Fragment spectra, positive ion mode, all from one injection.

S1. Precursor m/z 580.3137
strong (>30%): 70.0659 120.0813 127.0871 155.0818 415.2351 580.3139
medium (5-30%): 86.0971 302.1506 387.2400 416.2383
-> Ion C31H42N5O6+, likely [M+H]+ of C31H41N5O6; structure open. Confidence 0.99. Eluted at 810 s.
Structure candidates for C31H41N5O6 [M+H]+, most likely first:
- CCC(C)C(NC(=O)C(Cc1ccccc1)NC(=O)C1CCCN1C(=O)CN)C(=O)NC(Cc1ccccc1)C(=O)O (in silico), p=0.12
- none of these, p=0.88

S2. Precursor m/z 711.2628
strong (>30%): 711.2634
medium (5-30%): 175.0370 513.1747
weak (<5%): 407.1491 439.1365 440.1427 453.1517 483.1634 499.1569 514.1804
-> Ion C35H44NaO14+, likely [M+Na]+ of C35H44O14; structure open. Confidence 0.98. Eluted at 815 s.

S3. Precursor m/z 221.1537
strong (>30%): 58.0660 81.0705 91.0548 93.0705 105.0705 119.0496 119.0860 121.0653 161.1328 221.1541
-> Composition C14H21O2+; not identified further. Confidence 1.00. Eluted at 818 s.

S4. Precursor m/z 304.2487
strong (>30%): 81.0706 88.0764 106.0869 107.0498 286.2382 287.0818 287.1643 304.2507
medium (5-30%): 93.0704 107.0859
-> Composition C16H34NO4+; not identified further. Confidence 0.99. Eluted at 800 s.

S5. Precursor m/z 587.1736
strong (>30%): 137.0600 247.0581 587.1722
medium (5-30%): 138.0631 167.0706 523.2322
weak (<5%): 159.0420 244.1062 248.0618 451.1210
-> Not annotated. Eluted at 814 s.

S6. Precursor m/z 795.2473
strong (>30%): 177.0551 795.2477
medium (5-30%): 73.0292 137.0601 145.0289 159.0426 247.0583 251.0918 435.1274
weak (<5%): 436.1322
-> Ion C38H44NaO17+, likely [M+Na]+ of C38H44O17; structure open. Confidence 0.92. Eluted at 810 s.

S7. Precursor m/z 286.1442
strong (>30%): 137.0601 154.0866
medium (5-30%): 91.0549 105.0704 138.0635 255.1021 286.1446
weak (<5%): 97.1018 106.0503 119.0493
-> Ion C17H20NO3+, likely [M+H]+ of C17H19NO3; structure open. Likely class: Phenols. Confidence 0.99. Eluted at 799 s.
Structure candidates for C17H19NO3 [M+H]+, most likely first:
- N-[2-(3,4-dihydroxyphenyl)ethyl]-3-phenylpropanamide, O=C(CCc1ccccc1)NCCc1ccc(O)c(O)c1, p=0.24
- none of these, p=0.76

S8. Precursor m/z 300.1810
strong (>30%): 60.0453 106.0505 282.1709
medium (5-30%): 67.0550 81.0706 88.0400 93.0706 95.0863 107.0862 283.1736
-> Composition C15H26NO5+; not identified further. Confidence 1.00. Eluted at 799 s.

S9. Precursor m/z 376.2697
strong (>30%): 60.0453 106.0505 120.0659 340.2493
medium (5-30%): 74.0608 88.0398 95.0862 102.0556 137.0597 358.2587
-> Ion C19H38NO6+, likely [M+H]+ of C19H37NO6; structure open. Confidence 0.97. Eluted at 806 s.

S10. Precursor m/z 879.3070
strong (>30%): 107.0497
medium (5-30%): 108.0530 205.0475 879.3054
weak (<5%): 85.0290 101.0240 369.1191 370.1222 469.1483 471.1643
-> Not annotated. Eluted at 817 s.

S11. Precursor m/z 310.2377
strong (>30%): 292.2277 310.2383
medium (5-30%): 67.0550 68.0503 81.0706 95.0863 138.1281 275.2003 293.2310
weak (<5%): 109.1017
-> Composition C18H32NO3+; not identified further. Confidence 0.99. Eluted at 810 s.

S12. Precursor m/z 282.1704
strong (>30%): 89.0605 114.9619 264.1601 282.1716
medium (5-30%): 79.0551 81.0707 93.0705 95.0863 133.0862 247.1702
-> Composition C15H24NO4+; not identified further. Confidence 1.00. Co-elutes with S8, which gives this ion as a fragment: possibly formed in the source. Eluted at 802 s.

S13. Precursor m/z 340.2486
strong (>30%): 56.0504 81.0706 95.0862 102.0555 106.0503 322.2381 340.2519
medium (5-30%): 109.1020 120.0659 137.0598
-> Ion C19H34NO4+, likely [M+H]+ of C19H33NO4; structure open. Confidence 0.92. Eluted at 811 s.

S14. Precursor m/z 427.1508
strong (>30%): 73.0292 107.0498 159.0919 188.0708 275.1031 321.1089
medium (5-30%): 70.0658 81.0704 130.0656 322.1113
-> Ion C22H23N2O7+, likely [M+H]+ of C22H22N2O7; structure open. Likely class: Carboxylic acids and derivatives. Confidence 0.91. Eluted at 800 s.

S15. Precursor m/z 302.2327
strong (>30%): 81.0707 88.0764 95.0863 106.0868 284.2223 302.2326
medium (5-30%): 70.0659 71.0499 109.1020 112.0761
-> Composition C16H32NO4+; not identified further. Confidence 1.00. Eluted at 812 s.

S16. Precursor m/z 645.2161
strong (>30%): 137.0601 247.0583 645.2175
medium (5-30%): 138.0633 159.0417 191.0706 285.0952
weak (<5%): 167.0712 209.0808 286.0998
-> Ion C30H38NaO14+, likely [M+Na]+ of C30H38O14; structure open. Confidence 0.96. Eluted at 811 s.

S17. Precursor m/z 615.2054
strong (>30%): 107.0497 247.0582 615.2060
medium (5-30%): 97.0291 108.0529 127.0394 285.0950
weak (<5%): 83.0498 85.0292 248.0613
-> Ion C29H36NaO13+, likely [M+Na]+ of C29H36O13; structure open. Confidence 0.96. Eluted at 815 s.

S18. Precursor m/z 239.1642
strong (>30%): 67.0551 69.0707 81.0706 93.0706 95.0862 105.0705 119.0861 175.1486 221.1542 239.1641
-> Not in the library, but it fragments like 1-methyl-4-(6-methylhept-5-en-2-yl)-2,3-dioxabicyclo[2.2.2]oct-5-ene (CC(C)=CCCC(C)C12C=CC(C)(CC1)OO2) offset by +1.9793 = +O -CH2. So [M+H]+ of C14H22O3. The scaffold is a hypothesis. Eluted at 812 s.

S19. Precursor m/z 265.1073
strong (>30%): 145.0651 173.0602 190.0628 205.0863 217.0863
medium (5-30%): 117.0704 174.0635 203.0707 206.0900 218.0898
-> Composition C14H17O5+; not identified further. Confidence 1.00. Eluted at 803 s.

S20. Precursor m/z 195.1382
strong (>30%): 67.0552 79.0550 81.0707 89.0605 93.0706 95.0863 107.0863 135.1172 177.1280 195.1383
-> Composition C12H19O2+; not identified further. Confidence 1.00. Eluted at 805 s.

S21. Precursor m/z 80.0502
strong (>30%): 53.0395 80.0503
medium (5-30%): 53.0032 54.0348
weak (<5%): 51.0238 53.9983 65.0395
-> No confident match or formula. Eluted at 798 s.

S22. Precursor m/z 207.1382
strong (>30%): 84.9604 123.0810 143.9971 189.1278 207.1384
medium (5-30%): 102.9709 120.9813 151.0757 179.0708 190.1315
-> Composition C13H19O2+; not identified further. Confidence 1.00. Eluted at 807 s.

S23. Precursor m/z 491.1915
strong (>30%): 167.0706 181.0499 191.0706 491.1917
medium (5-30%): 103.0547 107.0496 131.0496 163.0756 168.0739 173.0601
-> Composition C25H31O10+; not identified further. Confidence 0.96. Eluted at 816 s.

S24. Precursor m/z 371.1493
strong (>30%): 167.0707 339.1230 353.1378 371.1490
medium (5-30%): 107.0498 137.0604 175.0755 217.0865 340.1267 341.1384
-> Composition C21H23O6+; not identified further. Confidence 0.98. Eluted at 816 s.
Structure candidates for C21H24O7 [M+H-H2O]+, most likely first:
- Medioresil, COc1cc(C2OCC3C(c4cc(OC)c(O)c(OC)c4)OCC23)ccc1O, p=0.10
- none of these, p=0.90

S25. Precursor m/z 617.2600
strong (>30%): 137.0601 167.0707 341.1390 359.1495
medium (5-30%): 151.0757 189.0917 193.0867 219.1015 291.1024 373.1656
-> Ion C32H41O12+, likely [M+H]+ of C32H40O12; structure open. Confidence 0.98. Eluted at 802 s.

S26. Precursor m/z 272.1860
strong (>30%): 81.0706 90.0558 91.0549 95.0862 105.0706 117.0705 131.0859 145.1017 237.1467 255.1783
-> Composition C14H26NO4+; not identified further. Confidence 0.95. Eluted at 801 s.

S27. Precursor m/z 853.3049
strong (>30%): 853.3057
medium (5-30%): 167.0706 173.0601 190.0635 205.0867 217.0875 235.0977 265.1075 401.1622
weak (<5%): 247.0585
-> Not annotated. Eluted at 805 s.

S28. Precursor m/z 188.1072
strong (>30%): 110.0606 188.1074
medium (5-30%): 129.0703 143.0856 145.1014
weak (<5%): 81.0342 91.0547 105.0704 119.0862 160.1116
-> Composition C12H14NO+; not identified further. Confidence 0.99. Eluted at 807 s.

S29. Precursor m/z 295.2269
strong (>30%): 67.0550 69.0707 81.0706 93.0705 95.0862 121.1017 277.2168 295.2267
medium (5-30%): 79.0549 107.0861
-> Composition C18H31O3+; not identified further. Confidence 1.00. Eluted at 812 s.

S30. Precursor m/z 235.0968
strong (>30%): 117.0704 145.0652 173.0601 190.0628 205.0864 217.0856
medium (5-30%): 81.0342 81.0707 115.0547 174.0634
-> Composition C13H15O4+; not identified further. Confidence 0.99. Eluted at 804 s.

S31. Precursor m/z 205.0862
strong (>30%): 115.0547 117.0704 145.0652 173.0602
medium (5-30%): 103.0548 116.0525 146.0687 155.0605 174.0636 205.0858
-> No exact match. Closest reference: Sinapyl alcohol, COc1cc(C=CCO)cc(OC)c1O ([M+H-H2O]+ 193.0859), shifted by +12.0000 (+C). That gives C12H13O3+. The scaffold is a hypothesis. Possibly an in-source product of S27. Eluted at 804 s.

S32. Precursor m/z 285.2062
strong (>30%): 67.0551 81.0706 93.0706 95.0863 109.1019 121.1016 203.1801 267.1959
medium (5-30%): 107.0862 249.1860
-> Composition C16H29O4+; not identified further. Confidence 0.99. Eluted at 809 s.

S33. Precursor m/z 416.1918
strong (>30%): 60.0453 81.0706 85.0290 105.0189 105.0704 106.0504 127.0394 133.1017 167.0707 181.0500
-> Composition C19H30NO9+; not identified further. Confidence 0.97. Eluted at 813 s.

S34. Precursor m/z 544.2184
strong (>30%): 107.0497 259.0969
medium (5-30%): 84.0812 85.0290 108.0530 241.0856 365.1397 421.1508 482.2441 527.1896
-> Ion C28H34NO10+, likely [M+NH4]+ of C28H30O10; structure open. Confidence 0.98. Eluted at 808 s.

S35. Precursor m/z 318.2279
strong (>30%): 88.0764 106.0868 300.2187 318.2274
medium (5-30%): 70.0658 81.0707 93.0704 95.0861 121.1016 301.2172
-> Ion C16H32NO5+, likely [M+H]+ of C16H31NO5; structure open. Confidence 0.92. Eluted at 806 s.

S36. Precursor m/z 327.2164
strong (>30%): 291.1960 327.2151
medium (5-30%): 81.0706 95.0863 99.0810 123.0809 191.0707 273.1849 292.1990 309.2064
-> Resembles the [M+H-H2O]+ spectrum of FA 18:2;O3 (m/z 311.2217); the precursor differs by +O. Ion formula C18H31O5+. The scaffold is a hypothesis. Eluted at 812 s.

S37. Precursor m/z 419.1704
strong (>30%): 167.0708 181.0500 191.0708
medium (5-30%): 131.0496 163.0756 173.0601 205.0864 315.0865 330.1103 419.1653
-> [M+H]+ of C22H26O8: syringaresinol, COc1cc(C2OCC3C(c4cc(OC)c(O)c(OC)c4)OCC23)cc(OC)c1O, or an isomer much like it. Confidence 0.91. Eluted at 802 s.
Structure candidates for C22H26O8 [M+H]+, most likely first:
- syringaresinol, COc1cc(C2OCC3C(c4cc(OC)c(O)c(OC)c4)OCC23)cc(OC)c1O, p=0.25
- none of these, p=0.75

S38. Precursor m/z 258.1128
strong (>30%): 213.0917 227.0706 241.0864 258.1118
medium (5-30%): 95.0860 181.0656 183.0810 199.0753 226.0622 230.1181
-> Composition C15H16NO3+; not identified further. Confidence 0.98. Eluted at 806 s.

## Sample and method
Organism: Cyrtopodium glutiniferum
Instrument: Q Exactive Plus
Study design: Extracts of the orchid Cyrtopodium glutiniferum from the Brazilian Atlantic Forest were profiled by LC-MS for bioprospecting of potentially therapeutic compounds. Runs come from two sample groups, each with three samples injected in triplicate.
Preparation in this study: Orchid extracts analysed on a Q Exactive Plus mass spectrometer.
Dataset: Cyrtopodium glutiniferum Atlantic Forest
